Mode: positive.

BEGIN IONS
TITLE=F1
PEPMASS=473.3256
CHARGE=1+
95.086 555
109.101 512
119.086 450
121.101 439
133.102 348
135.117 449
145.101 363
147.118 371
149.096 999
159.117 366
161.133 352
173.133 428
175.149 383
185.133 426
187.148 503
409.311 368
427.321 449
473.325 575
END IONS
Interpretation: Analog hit: Platanic acid | CC(=O)C1CCC2(C(=O)O)CCC3(C)C(CCC4C5(C)CCC(O)C(C)(C)C5CCC43C)C12 | [M+H]+ | delta +13.9793 | +O -H2. Formula C29H44O5, [M+H]+. Reads as CH2 oxidized to a carbonyl. The formula is firmer than the structure. Observed at 280 s.
Assigned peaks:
  473.325 C29H45O5+ (precursor)
  427.321 C28H43O3+
  409.311 C28H41O2+
  187.148 C14H19+
  185.133 C14H17+
  175.149 C13H19+
  173.133 C13H17+
  161.133 C12H17+
  159.117 C12H15+
  149.096 C10H13O+
  147.118 C11H15+
  145.101 C11H13+
  135.117 C10H15+
  133.102 C10H13+
  121.101 C9H13+
  119.086 C9H11+
  109.101 C8H13+
  95.086 C7H11+

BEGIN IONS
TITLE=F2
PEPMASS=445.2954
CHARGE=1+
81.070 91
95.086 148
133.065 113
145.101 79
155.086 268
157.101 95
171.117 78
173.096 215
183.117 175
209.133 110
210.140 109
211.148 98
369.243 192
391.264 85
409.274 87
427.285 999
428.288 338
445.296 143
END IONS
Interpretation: The ion is C27H41O5+. Confidence 1.00. Observed at 274 s.
Assigned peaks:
  445.296 C27H41O5+ (precursor)
  427.285 C27H39O4+
  409.274 C27H37O3+
  391.264 C27H35O2+
  369.243 C24H33O3+
  211.148 C16H19+
  210.140 C16H18+•
  209.133 C16H17+
  183.117 C14H15+
  173.096 C12H13O+
  171.117 C13H15+
  157.101 C12H13+
  155.086 C12H11+
  145.101 C11H13+
  133.065 C9H9O+
  95.086 C7H11+
  81.070 C6H9+

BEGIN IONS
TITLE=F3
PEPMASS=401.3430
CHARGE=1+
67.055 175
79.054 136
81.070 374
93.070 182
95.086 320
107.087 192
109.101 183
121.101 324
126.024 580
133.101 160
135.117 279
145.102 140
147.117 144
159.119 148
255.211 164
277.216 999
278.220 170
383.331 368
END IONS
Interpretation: The ion is C27H45O2+. Confidence 1.00. Observed at 280 s.
Assigned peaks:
  383.331 C27H43O+
  277.216 C18H29O2+
  255.211 C19H27+
  147.117 C11H15+
  145.102 C11H13+
  135.117 C10H15+
  133.101 C10H13+
  121.101 C9H13+
  109.101 C8H13+
  95.086 C7H11+
  93.070 C7H9+
  81.070 C6H9+
  79.054 C6H7+
  67.055 C5H7+

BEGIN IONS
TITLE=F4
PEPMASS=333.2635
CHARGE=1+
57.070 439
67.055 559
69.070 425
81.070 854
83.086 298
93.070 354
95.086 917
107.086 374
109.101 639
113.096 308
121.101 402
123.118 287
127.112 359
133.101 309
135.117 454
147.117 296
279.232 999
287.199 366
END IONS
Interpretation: Likely formula C18H36O5 ([M+H]+, ion C18H37O5+). Confidence 0.95. Observed at 270 s.
Assigned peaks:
  279.232 C18H31O2+
  147.117 C11H15+
  135.117 C10H15+
  133.101 C10H13+
  127.112 C8H15O+
  121.101 C9H13+
  113.096 C7H13O+
  109.101 C8H13+
  107.086 C8H11+
  95.086 C7H11+
  93.070 C7H9+
  83.086 C6H11+
  81.070 C6H9+
  69.070 C5H9+
  67.055 C5H7+
  57.070 C4H9+
Chance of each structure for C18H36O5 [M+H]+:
  CCCCCC(O)C(O)CC(O)CCCCCCCCC(=O)O (in silico), p=0.05
  9,10,13-trihydroxystearic acid, CCCCCC(O)CCC(O)C(O)CCCCCCCC(=O)O, p=0.04
  9,12,13-trihydroxyoctadecanoic acid, CCCCCC(O)C(O)CCC(O)CCCCCCCC(=O)O (in silico), p=0.03
  none of these, p=0.88

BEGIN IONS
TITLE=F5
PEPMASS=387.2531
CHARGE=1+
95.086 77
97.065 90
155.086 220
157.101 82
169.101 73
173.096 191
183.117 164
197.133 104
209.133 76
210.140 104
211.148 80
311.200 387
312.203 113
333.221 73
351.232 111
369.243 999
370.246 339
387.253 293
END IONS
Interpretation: The ion is C24H35O4+. Confidence 1.00. Observed at 272 s.
Assigned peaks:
  387.253 C24H35O4+ (precursor)
  369.243 C24H33O3+
  351.232 C24H31O2+
  333.221 C24H29O+
  311.200 C21H27O2+
  211.148 C16H19+
  210.140 C16H18+•
  209.133 C16H17+
  197.133 C15H17+
  183.117 C14H15+
  173.096 C12H13O+
  169.101 C13H13+
  157.101 C12H13+
  155.086 C12H11+
  97.065 C6H9O+
  95.086 C7H11+
Chance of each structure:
  12alpha-hydroxy-3-oxochola-4,6-dien-24-oate, CC(CCC(=O)O)C1CCC2C3C=CC4=CC(=O)CCC4(C)C3CC(O)C12C as [M+H]+, p=0.30
  7alpha,12alpha-dihydroxy-3-oxochol-4-en-24-oate, CC(CCC(=O)O)C1CCC2C3C(O)CC4=CC(=O)CCC4(C)C3CC(O)C12C as [M+H-H2O]+, p=0.05
  none of these, p=0.65

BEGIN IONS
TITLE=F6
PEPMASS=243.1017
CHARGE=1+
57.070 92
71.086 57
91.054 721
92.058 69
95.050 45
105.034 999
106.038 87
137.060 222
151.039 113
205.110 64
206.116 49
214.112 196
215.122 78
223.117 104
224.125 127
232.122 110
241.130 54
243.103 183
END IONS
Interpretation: Likely formula C15H14O3 ([M+H]+, ion C15H15O3+). Confidence 0.92. Observed at 277 s.
Assigned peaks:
  243.103 C15H15O3+ (precursor)
  151.039 C8H7O3+
  137.060 C8H9O2+
  105.034 C7H5O+
  95.050 C6H7O+
  91.054 C7H7+
  57.070 C4H9+

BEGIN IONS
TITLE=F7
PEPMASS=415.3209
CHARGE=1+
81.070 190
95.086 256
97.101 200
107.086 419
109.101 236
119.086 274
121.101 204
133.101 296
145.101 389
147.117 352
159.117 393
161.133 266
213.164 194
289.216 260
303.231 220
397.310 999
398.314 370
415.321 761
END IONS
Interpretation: The ion is C27H43O3+. Likely class: Steroids and steroid derivatives. Confidence 1.00. Observed at 279 s.
Assigned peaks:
  415.321 C27H43O3+ (precursor)
  397.310 C27H41O2+
  303.231 C20H31O2+
  289.216 C19H29O2+
  213.164 C16H21+
  161.133 C12H17+
  159.117 C12H15+
  147.117 C11H15+
  145.101 C11H13+
  133.101 C10H13+
  121.101 C9H13+
  119.086 C9H11+
  109.101 C8H13+
  107.086 C8H11+
  97.101 C7H13+
  95.086 C7H11+
  81.070 C6H9+

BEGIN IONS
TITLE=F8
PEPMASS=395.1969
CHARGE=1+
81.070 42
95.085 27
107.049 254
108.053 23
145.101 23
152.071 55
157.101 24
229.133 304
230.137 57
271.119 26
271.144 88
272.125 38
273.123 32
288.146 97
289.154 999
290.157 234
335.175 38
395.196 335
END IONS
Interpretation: Likely formula C23H26N2O4 ([M+H]+, ion C23H27N2O4+). Confidence 0.96. Observed at 270 s.
Assigned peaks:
  395.196 C23H27N2O4+ (precursor)
  289.154 C16H21N2O3+
  271.144 C16H19N2O2+
  229.133 C14H17N2O+
  152.071 C8H10NO2+
  107.049 C7H7O+
  81.070 C6H9+

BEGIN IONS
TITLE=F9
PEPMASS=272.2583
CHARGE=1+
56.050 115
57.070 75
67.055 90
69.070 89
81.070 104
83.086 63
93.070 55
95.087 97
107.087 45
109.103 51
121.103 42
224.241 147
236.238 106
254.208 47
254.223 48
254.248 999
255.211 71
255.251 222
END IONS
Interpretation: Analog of SPB 17:1;O2; mass difference -14.0157, -CH2. Likely C16H33NO2, observed as [M+H]+. The scaffold is a hypothesis. Observed at 274 s.
Assigned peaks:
  254.248 C16H32NO+
  236.238 C16H30N+
  95.087 C7H11+
  93.070 C7H9+
  83.086 C6H11+
  81.070 C6H9+
  69.070 C5H9+
  67.055 C5H7+
  57.070 C4H9+
  56.050 C3H6N+

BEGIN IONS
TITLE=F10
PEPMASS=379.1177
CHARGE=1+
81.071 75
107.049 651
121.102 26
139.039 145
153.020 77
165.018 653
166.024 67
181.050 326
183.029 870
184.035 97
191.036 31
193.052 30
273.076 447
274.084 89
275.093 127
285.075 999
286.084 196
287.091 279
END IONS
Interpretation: Likely formula C22H18O6 ([M+H]+, ion C22H19O6+). Confidence 0.96. Observed at 279 s.
Assigned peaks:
  287.091 C16H15O5+
  286.084 C16H14O5+•
  285.075 C16H13O5+
  275.093 C15H15O5+
  273.076 C15H13O5+
  183.029 C8H7O5+
  181.050 C9H9O4+
  165.018 C8H5O4+
  139.039 C7H7O3+
  107.049 C7H7O+
  81.071 C6H9+
Chance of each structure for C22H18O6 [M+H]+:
  Phelligrin A, O=C1CC(c2ccc(O)cc2)Oc2cc(O)c(Cc3ccccc3O)c(O)c21, p=0.13
  O=C1CC(c2ccc(O)cc2)Oc2c(Cc3ccccc3O)c(O)cc(O)c21 (in silico), p=0.04
  none of these, p=0.83

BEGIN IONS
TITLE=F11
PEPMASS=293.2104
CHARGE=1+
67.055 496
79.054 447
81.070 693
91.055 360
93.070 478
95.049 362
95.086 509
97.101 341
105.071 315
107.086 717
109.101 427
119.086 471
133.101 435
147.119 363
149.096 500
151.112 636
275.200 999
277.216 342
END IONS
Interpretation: Unassigned. Observed at 276 s.

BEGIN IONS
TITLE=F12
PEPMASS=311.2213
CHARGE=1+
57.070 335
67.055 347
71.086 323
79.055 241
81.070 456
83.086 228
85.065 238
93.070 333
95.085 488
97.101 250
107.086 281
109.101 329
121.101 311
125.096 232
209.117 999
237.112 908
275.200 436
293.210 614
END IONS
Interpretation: The ion is C18H31O4+. Confidence 1.00. Observed at 277 s.
Assigned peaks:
  293.210 C18H29O3+
  275.200 C18H27O2+
  209.117 C12H17O3+
  125.096 C8H13O+
  121.101 C9H13+
  109.101 C8H13+
  107.086 C8H11+
  97.101 C7H13+
  95.085 C7H11+
  93.070 C7H9+
  85.065 C5H9O+
  83.086 C6H11+
  81.070 C6H9+
  79.055 C6H7+
  71.086 C5H11+
  67.055 C5H7+
  57.070 C4H9+

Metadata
Sample origin: Mus musculus
Mass spectrometer: Q Exactive
Preparation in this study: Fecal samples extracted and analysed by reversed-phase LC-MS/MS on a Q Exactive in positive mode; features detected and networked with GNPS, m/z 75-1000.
Treatment: intermittent hypoxia and hypercapnia
Time: age 15.5 weeks
Method: RPLC positive mode Q Exactive
Health: obstructive sleep apnea model
Genotype: Ldlr knockout
Material: feces
Medium: high-fat diet
Dataset: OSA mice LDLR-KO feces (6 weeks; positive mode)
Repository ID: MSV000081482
